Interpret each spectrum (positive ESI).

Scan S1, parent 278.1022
53.9277:5 70.0654:11[C4H8N+] 84.0448:13[C4H6NO+] 84.0811:29[C5H10N+] 86.0966:27 103.0543:33[C8H7+] 107.0495:22[C7H7O+] 120.0812:50[C8H10N+] 129.1025:11 131.0495:40[C9H7O+] 136.0758:8[C8H10NO+] 149.0602:7[C9H9O2+] 151.0716:6 186.0914:11[C12H12NO+ (C2H4O4 lost)] 232.0969:100[C13H14NO3+ (CH2O2 lost)] 278.1020:67[C14H16NO5+ precursor]
-> Ion C14H16NO5+, likely [M+H]+ of C14H15NO5; structure open. Likely class: Carboxylic acids and derivatives. Estimated probability 0.84. tR 82 s.
Candidates, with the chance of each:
  17% O=C(O)C1CCC(=O)N1C(Cc1ccccc1)C(=O)O as [M+H]+ (in silico)
  7% 2-[[(1R)-1-carboxy-2-phenylethyl]amino]pentanedioic acid, O=C(O)CCC(NC(Cc1ccccc1)C(=O)O)C(=O)O as [M+H-H2O]+
  5% O=C(O)C1CC(=O)N(C(Cc2ccccc2)C(=O)O)C1 as [M+H]+
  4% CC(=CC(=O)O)C(=O)NC(Cc1ccccc1)C(=O)O as [M+H]+
  67% none of these

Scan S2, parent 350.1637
56.0499:10[C3H6N+] 67.0546:10[C5H7+] 69.0702:10[C5H9+] 70.0655:54[C4H8N+] 72.0811:24[C4H10N+] 76.0218:23[C2H6NS+] 84.0446:12[C4H6NO+] 84.0809:37[C5H10N+] 86.0061:40[C3H4NS+] 86.0966:69[C5H12N+] 88.0395:16[C3H6NO2+] 93.0700:12[C7H9+] 97.0108:41[C5H5S+] 97.0649:9[C6H9O+] 109.1013:28[C8H13+] 110.0714:17 119.0858:11[C9H11+] 120.0809:17[C8H10N+] 129.1024:30 130.0503:14[C5H8NO3+] 132.0115:100[C4H6NO2S+] 137.0963:16[C9H13O+] 154.1227:21[C9H16NO+] 177.0735:12[C11H13S+] 195.0837:18 198.1497:17[C11H20NO2+] 211.1329:18[C12H19O3+] 212.1104:90[C11H18NOS+] 229.1436:11[C12H21O4+] 230.1211:39[C11H20NO2S+] 254.1752:24[C14H24NO3+ (CH4O3S lost)] 258.1160:57[C12H20NO3S+ (C3H8O3 lost)] 274.1114:10[C12H20NO4S+ (C3H8O2 lost)] 276.1267:15[C12H22NO4S+ (C3H6O2 lost)] 332.1526:61[C15H26NO5S+ (H2O lost)] 350.1638:57[C15H28NO6S+ precursor]
-> Ion C15H28NO6S+, likely [M+H]+ of C15H27NO6S; structure open. Estimated probability 0.92. tR 159 s.
Candidates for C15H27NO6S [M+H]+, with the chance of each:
  21% O=C(CCCCCCCC1NC(C(=O)O)CS1)OCC(O)CO (in silico)
  79% none of these

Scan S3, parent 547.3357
60.0449:100[C2H6NO+] 70.0291:5[C3H4NO+] 72.0809:4 86.0969:5[C5H12N+] 99.0553:4 105.1300:4 106.0499:25[C3H8NO3+] 123.1176:4 127.0504:10[C5H7N2O2+] 129.0661:18[C5H9N2O2+] 147.0767:21[C5H11N2O3+] 157.0613:69[C6H9N2O3+] 175.0717:55[C6H11N2O4+] 186.0876:6[C7H12N3O3+] 193.0821:26[C6H13N2O5+] 211.2065:8[C14H27O+] 240.2322:9[C15H30NO+] 244.0935:64[C9H14N3O5+] 268.2274:28[C16H30NO2+] 337.2484:19[C19H33N2O3+] 395.4430:5 396.2870:19[C21H38N3O4+] 424.2769:5 424.9146:5 493.3034:7[C25H41N4O6+ (3 H2O lost)] 494.4904:5 511.3088:6
-> Ion C25H47N4O9+, likely [M+H]+ of C25H46N4O9; structure open. Estimated probability 0.96. tR 331 s.
Candidates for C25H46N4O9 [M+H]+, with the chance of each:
  15% CCCCCCCCCCCCCC(=O)NCC(=O)NC(CO)C(=O)NC(CO)C(=O)NC(CO)C(=O)O (in silico)
  85% none of these

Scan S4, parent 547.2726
70.0656:46[C4H8N+] 72.0812:44[C4H10N+] 74.0603:30[C3H8NO+] 80.0640:7 84.0448:15[C4H6NO+] 84.0812:24[C5H10N+] 86.0967:57[C5H12N+] 87.0562:7[C3H7N2O+] 101.0715:8[C4H9N2O+] 102.0555:10[C4H8NO2+] 110.0712:8[C5H8N3+] 116.0711:7[C5H10NO2+] 118.9317:7 129.0657:12[C5H9N2O2+] 129.1024:33[C6H13N2O+] 133.0610:58[C4H9N2O3+] 146.9453:7 147.0767:13[C5H11N2O3+] 175.1185:8[C6H15N4O2+] 181.0617:8[C8H9N2O3+] 197.1270:8 227.0668:10[C9H11N2O5+] 244.0926:100[C9H14N3O5+] 343.1620:38[C14H23N4O6+] 409.9115:8
-> Ion C22H39N6O10+, likely [M+H]+ of C22H38N6O10; structure open. Estimated probability 0.94. tR 34 s.
Candidates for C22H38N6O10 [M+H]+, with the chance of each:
  10% CC(C)C(NC(=O)C(CCC(N)=O)NC(=O)C(N)CC(=O)O)C(=O)NC(C(=O)NC(CO)C(=O)O)C(C)C (in silico)
  90% none of these

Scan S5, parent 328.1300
59.9940:7 70.0655:67[C4H8N+] 72.0812:17[C4H10N+] 84.0444:18[C4H6NO+] 84.0809:60[C5H10N+] 86.0966:49[C5H12N+] 110.0714:34[C5H8N3+] 117.0347:8[C8H5O+] 129.1021:16[C6H13N2O+] 169.0477:8[C6H10NaO4+] 172.0402:40 197.0894:48[C7H14N2NaO3+] 264.8949:8 296.8156:8 305.3541:7 328.1293:100[C12H23N3NaO4S+ precursor]
-> Ion C12H23N3NaO4S+, likely [M+Na]+ of C12H23N3O4S; structure open. Estimated probability 0.94. tR 51 s.

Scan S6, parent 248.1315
59.9423:2 67.0544:3 70.0654:15[C4H8N+] 72.0810:12[C4H10N+] 86.0965:5[C5H12N+] 109.1010:6[C8H13+] 120.0808:3 122.0272:56[C3H8NO2S+] 124.0871:7 127.1116:39[C8H15O+] 159.0841:100[C8H15OS+ (C3H7NO2 lost)] 193.2093:3
-> Ion C11H22NO3S+, likely [M+H]+ of C11H21NO3S; structure open. Estimated probability 0.97. tR 182 s.
Candidates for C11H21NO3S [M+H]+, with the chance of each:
  10% CCCCCC(=O)CCSCC(N)C(=O)O (in silico)
  90% none of these

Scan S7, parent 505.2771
56.0500:5[C3H6N+] 70.0654:75[C4H8N+] 72.0811:73[C4H10N+] 74.0602:11[C3H8NO+] 84.0448:39[C4H6NO+] 84.0809:77[C5H10N+] 86.0965:58[C5H12N+] 88.0396:6[C3H6NO2+] 101.0709:8[C4H9N2O+] 102.0553:38[C4H8NO2+] 110.0719:9[C5H8N3+] 119.8946:6 120.0804:7[C8H10N+] 127.0865:5[C6H11N2O+] 129.1023:100[C6H13N2O+] 131.0816:6[C5H11N2O2+] 141.1025:8[C7H13N2O+] 155.0817:9[C7H11N2O2+] 159.0767:7[C6H11N2O3+] 167.1050:6[C6H11N6+] 183.1138:6[C9H15N2O2+] 187.0715:10[C7H11N2O4+] 201.0873:7[C8H13N2O4+] 201.1243:29[C9H17N2O3+] 204.1342:8[C8H18N3O3+] 226.1543:10 229.1183:27[C10H17N2O4+] 241.0820:12[C10H13N2O5+] 505.2799:6[C24H37N6O6+ precursor]
-> Composition C24H37N6O6+; not identified further. Estimated probability 0.91. tR 36 s.

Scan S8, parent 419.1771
65.9826:4 70.0655:24[C4H8N+] 72.0812:38[C4H10N+] 74.0604:9[C3H8NO+] 84.0450:7[C4H6NO+] 84.0809:6[C5H10N+] 86.0966:100[C5H12N+] 88.0395:30[C3H6NO2+] 101.0711:10[C4H9N2O+] 102.0549:12[C4H8NO2+] 110.0716:10[C5H8N3+] 120.0814:5[C8H10N+] 127.0503:72[C5H7N2O2+] 129.1025:11[C6H13N2O+] 132.1021:23[C6H14NO2+] 143.1180:7[C7H15N2O+] 145.0610:23[C5H9N2O3+] 173.0562:39[C6H9N2O4+] 173.1290:8[C8H17N2O2+] 187.1069:6 191.1029:6[C7H15N2O4+] 201.0883:7 201.1230:42[C9H17N2O3+] 216.0987:5[C8H14N3O4+] 229.1188:6[C10H17N2O4+] 247.1291:45[C10H19N2O5+] 262.0466:5 283.1995:5 288.0838:20[C10H14N3O7+] 355.1599:5 399.7062:6
-> Ion C16H27N4O9+, likely [M+H]+ of C16H26N4O9; structure open. Estimated probability 0.98. tR 51 s.
Candidates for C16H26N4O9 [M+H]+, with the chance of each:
  7% CC(C)CC(NC(=O)C(CC(=O)O)NC(=O)C(CC(=O)O)NC(=O)CN)C(=O)O (in silico)
  5% CCC(C)C(NC(=O)C(CC(=O)O)NC(=O)C(CC(=O)O)NC(=O)CN)C(=O)O (in silico)
  88% none of these

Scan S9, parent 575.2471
70.0655:56[C4H8N+] 72.0810:20[C4H10N+] 84.0445:15[C4H6NO+] 84.0810:16[C5H10N+] 86.0965:28[C5H12N+] 88.0392:7[C3H6NO2+] 102.0549:7[C4H8NO2+] 110.0714:98[C5H8N3+] 114.0910:5[C6H12NO+] 129.1020:31[C6H13N2O+] 130.0510:4 130.1060:3 136.0759:56[C8H10NO+] 142.0860:7[C7H12NO2+] 156.0772:100[C6H10N3O2+] 160.9178:4 217.0829:4 229.1546:4[C11H21N2O3+] 241.0801:4 242.8394:4 301.1255:5 319.1399:6 378.1432:6 434.8153:5 539.6351:5 555.8480:5
-> Ion C26H35N6O9+, likely [M+H]+ of C26H34N6O9; structure open. Likely class: Polypeptides. Estimated probability 0.99. tR 125 s.
Candidates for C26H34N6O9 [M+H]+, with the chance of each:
  11% CC(=O)NC(C(=O)NC(CC(=O)O)C(=O)NC(Cc1ccc(O)cc1)C(=O)NC(Cc1cnc[nH]1)C(=O)O)C(C)C (in silico)
  89% none of these

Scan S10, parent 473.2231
70.0655:100[C4H8N+] 72.0812:11[C4H10N+] 84.0445:6[C4H6NO+] 84.0809:6[C5H10N+] 86.0964:37[C5H12N+] 91.8990:4 102.0555:6[C4H8NO2+] 126.0916:9[C7H12NO+] 129.1022:18[C6H13N2O+] 130.0875:5 197.1292:6[C10H17N2O2+] 215.1392:8[C10H19N2O3+] 220.2546:5 231.0980:89[C9H15N2O5+] 241.1258:6 245.1132:18[C10H17N2O5+] 351.7827:5
-> Ion C20H33N4O9+, likely [M+H]+ of C20H32N4O9; structure open. Estimated probability 0.98. tR 71 s.
Candidates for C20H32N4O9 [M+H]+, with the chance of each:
  6% CCC(C)C(NC(=O)C(N)CCC(=O)O)C(=O)N1CCCC1C(=O)NC(CC(=O)O)C(=O)O (in silico)
  4% CC(C)CC(NC(=O)C(N)CCC(=O)O)C(=O)N1CCCC1C(=O)NC(CC(=O)O)C(=O)O (in silico)
  4% CCC(C)C(N)C(=O)NC(CCC(=O)O)C(=O)N1CCCC1C(=O)NC(CC(=O)O)C(=O)O (in silico)
  86% none of these

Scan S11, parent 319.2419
81.0701:9[C6H9+] 95.0859:5[C7H11+] 119.0858:3[C9H11+] 121.1015:2[C9H13+] 125.0406:2 157.1018:3[C12H13+] 159.1171:5[C12H15+] 173.1320:3[C13H17+] 209.1328:13[C16H17+] 211.1484:3[C16H19+] 223.1487:10[C17H19+ (C7H12 lost)] 225.1638:3[C17H21+ (C7H10 lost)] 263.1795:9[C20H23+ (C4H8 lost)] 277.1961:4[C21H25+ (C3H6 lost)] 319.2424:100[C24H31+ precursor]
-> Composition C24H31+; not identified further. Estimated probability 0.90. tR 226 s.

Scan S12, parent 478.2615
81.0701:6[C6H9+] 86.0966:7 93.0702:8[C7H9+] 95.0857:7[C7H11+] 105.0700:7[C8H9+] 107.0857:7[C8H11+] 119.0855:9[C9H11+] 121.1012:7[C9H13+] 126.0221:100[C2H8NO3S+] 131.0855:8[C10H11+] 133.1013:7[C10H13+] 135.1172:9[C10H15+] 145.1013:13[C11H13+] 147.1172:12[C11H15+] 157.1017:13[C12H13+] 159.1171:22[C12H15+] 163.1120:7[C11H15O+] 173.1326:10[C13H17+] 175.1120:15[C12H15O+] 177.1284:15[C12H17O+] 183.1175:6[C14H15+] 197.1327:9[C15H17+] 208.0638:17[C7H14NO4S+] 209.1327:8[C16H17+] 211.1485:13[C16H19+] 223.1484:8[C17H19+] 225.1645:7[C17H21+] 227.1433:6[C16H19O+] 229.1586:7 293.2270:9 307.2422:6[C23H31+] 317.2265:24[C24H29+] 335.2372:51[C24H31O+] 353.2480:41[C24H33O2+] 460.2508:24[C26H38NO4S+ (H2O lost)] 478.2621:19[C26H40NO5S+ precursor]
-> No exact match. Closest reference: taurohyocholic acid, CC(CCC(=O)NCCS(=O)(=O)O)C1CCC2C3C(O)C(O)C4CC(O)CCC4(C)C3CCC12C ([M+H-2H2O]+ 480.2778), shifted by -2.0157 (-H2). That gives C26H40NO5S+. The formula is firmer than the structure. tR 236 s.

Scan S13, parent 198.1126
55.9348:4 70.0654:20[C4H8N+] 72.0812:5[C4H10N+] 79.9859:4 84.0445:6[C4H6NO+] 85.0285:5[C4H5O2+] 86.0602:100[C4H8NO+] 86.0965:35[C5H12N+] 96.0446:8[C5H6NO+] 112.0760:5[C6H10NO+ (C4H6O2 lost)] 114.0551:67[C5H8NO2+ (C5H8O lost)] 124.1124:7[C8H14N+ (C2H2O3 lost)] 140.0463:4 142.0499:40[C6H8NO3+ (C4H8 lost)] 152.1071:63[C9H14NO+ (CH2O2 lost)] 169.0865:5[C9H13O3+ (CH3N lost)] 170.1175:26[C9H16NO2+ (CO lost)] 174.9851:7 188.9240:5 198.1127:25[C10H16NO3+ precursor]
-> Composition C10H16NO3+; not identified further. Estimated probability 0.99. tR 59 s.

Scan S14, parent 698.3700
60.0450:4 70.0655:100[C4H8N+] 72.0812:22[C4H10N+] 84.0445:10[C4H6NO+] 84.0810:15[C5H10N+] 86.0966:33[C5H12N+] 87.0556:2 88.0394:3 101.0712:4[C4H9N2O+] 102.0550:11[C4H8NO2+] 110.0714:10[C5H8N3+] 120.0806:3 127.0868:56[C6H11N2O+] 129.1025:14[C6H13N2O+] 136.0753:3 143.1183:8[C7H15N2O+] 155.0818:51[C7H11N2O2+] 159.0936:2 161.0324:2 169.1339:20[C9H17N2O+] 171.1132:3 189.0870:2 195.1137:3 197.1285:13[C10H17N2O2+] 252.1347:18[C12H18N3O3+] 254.1490:2 272.1610:9 311.1706:3 323.2081:10 351.2027:11 414.7649:2 437.6566:2 497.2710:2 546.0724:2 617.8642:3 681.3719:2
-> Composition C31H52N7O11+; not identified further. Likely class: Polypeptides. Estimated probability 0.91. tR 165 s.

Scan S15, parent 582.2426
70.0655:30[C4H8N+] 72.0811:33[C4H10N+] 84.0446:8[C4H6NO+] 129.1026:12[C6H13N2O+] 130.0498:5[C5H8NO3+] 136.0759:100[C8H10NO+] 148.0603:34[C5H10NO4+] 235.1442:63[C13H19N2O2+] 263.1394:7[C14H19N2O3+] 335.2468:6 370.0157:6[C12H8N3O11+] 393.7809:6
-> Ion C25H36N5O11+, likely [M+H]+ of C25H35N5O11; structure open. Estimated probability 0.96. tR 36 s.
Candidates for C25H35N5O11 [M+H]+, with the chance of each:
  22% CC(C)C(NC(=O)C(N)Cc1ccc(O)cc1)C(=O)NCC(=O)NC(CC(=O)O)C(=O)NC(CCC(=O)O)C(=O)O (in silico)
  78% none of these

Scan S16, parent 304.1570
60.9101:4 67.0546:6[C5H7+] 70.0654:4[C4H8N+] 76.0218:7[C2H6NS+] 79.0545:4[C6H7+] 81.0702:9[C6H9+] 86.0060:6[C3H4NS+] 86.9898:4[C3H3OS+] 87.0266:17[C4H7S+] 88.0396:6[C3H6NO2+] 97.0109:23[C5H5S+] 97.0650:9[C6H9O+] 121.1010:9[C9H13+] 132.0118:5[C4H6NO2S+] 135.1168:7[C10H15+] 137.0423:13[C8H9S+] 147.1168:6[C11H15+] 182.1543:36[C11H20NO+] 200.1649:8[C11H22NO2+] 205.1059:6 223.1161:37[C13H19OS+ (CH7NO3 lost)] 240.1420:60[C13H22NOS+ (CH2O2 + H2O lost)] 241.1254:5[C13H21O2S+ (CH5NO2 lost)] 258.1527:50[C13H24NO2S+ (CH2O2 lost)] 286.1470:37[C14H24NO3S+ (H2O lost)] 304.1580:100[C14H26NO4S+ precursor]
-> Ion C14H26NO4S+, likely [M+H]+ of C14H25NO4S; structure open. Estimated probability 0.94. tR 212 s.
Candidates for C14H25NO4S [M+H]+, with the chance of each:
  15% O=C(O)CCCCCCCCCC1NC(C(=O)O)CS1 (in silico)
  85% none of these

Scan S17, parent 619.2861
55.0548:4 57.0340:2 67.0546:8[C5H7+] 69.0703:7[C5H9+] 81.0702:11[C6H9+] 83.0856:5[C6H11+] 86.0964:3 93.0700:4[C7H9+] 95.0857:9[C7H11+] 97.1012:2 109.1014:5[C8H13+] 120.9663:2 121.1014:2 123.1168:2 203.0531:5[C6H12NaO6+] 265.0098:5[C6H11NaO8P+] 283.0192:100[C6H13NaO9P+] 284.0228:4 337.2740:26[C21H37O3+] 338.2777:3 619.2877:3[C27H49NaO12P+ precursor]
-> Lipid LPI 18:2 (C27H49O12P, [M+Na]+); chains and positions are not fixed. Estimated probability 0.92. tR 352 s.

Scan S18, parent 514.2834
70.0656:28[C4H8N+] 72.0811:22[C4H10N+] 84.0446:7[C4H6NO+] 84.0810:19[C5H10N+] 85.0650:6[C5H9O+] 86.0967:50[C5H12N+] 95.0856:7[C7H11+] 110.0715:13 120.0809:17[C8H10N+] 121.1013:6[C9H13+] 126.0221:92[C2H8NO3S+] 129.1025:28 136.0763:6[C8H10NO+] 145.1014:6[C11H13+] 147.1176:11[C11H15+] 157.1014:7[C12H13+] 183.1171:8[C14H15+] 185.1330:6[C14H17+] 197.1322:6[C15H17+] 199.1482:25[C15H19+] 208.0646:14[C7H14NO4S+] 209.1329:17[C16H17+] 211.1484:14[C16H19+] 225.1642:6[C17H21+] 227.1435:34[C16H19O+] 235.1487:30[C18H19+] 243.1375:14[C16H19O2+] 253.1577:25 307.2424:24[C23H31+] 317.2267:45[C24H29+] 335.2375:100[C24H31O+] 336.2398:15 353.2479:44[C24H33O2+] 460.2528:24[C26H38NO4S+ (3 H2O lost)] 478.2609:32[C26H40NO5S+ (2 H2O lost)] 496.2755:17[C26H42NO6S+ (H2O lost)]
-> Ion C26H44NO7S+, likely [M+H]+ of C26H43NO7S; structure open. Likely class: Steroids and steroid derivatives. Estimated probability 0.91. tR 232 s.
Candidates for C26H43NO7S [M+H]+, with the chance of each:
  18% 7-oxo-taurodeoxycholate, CC(CCC(=O)NCCS(=O)(=O)O)C1CCC2C3C(=O)CC4CC(O)CCC4(C)C3CC(O)C12C
  4% CC(CCC(=O)NCCS(=O)(=O)O)C1CCC2C3C(=O)C(O)C4CC(O)CCC4(C)C3CCC12C (in silico)
  3% CC(CCC(=O)NCCS(=O)(=O)O)C1CC(O)C2=C3CCC4CC(O)CCC4(C)C3CC(O)C21C (in silico)
  75% none of these

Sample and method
Sample origin: Mus musculus
Instrument: Q Exactive
Study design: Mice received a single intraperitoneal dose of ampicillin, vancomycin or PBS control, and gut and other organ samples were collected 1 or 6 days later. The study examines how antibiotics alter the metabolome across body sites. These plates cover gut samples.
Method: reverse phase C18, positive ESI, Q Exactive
Extract: methanol-water (1:1)
Material: duodenum
Title: ABX 3D Mouse Plates 1-16
Keywords: 3DMouse
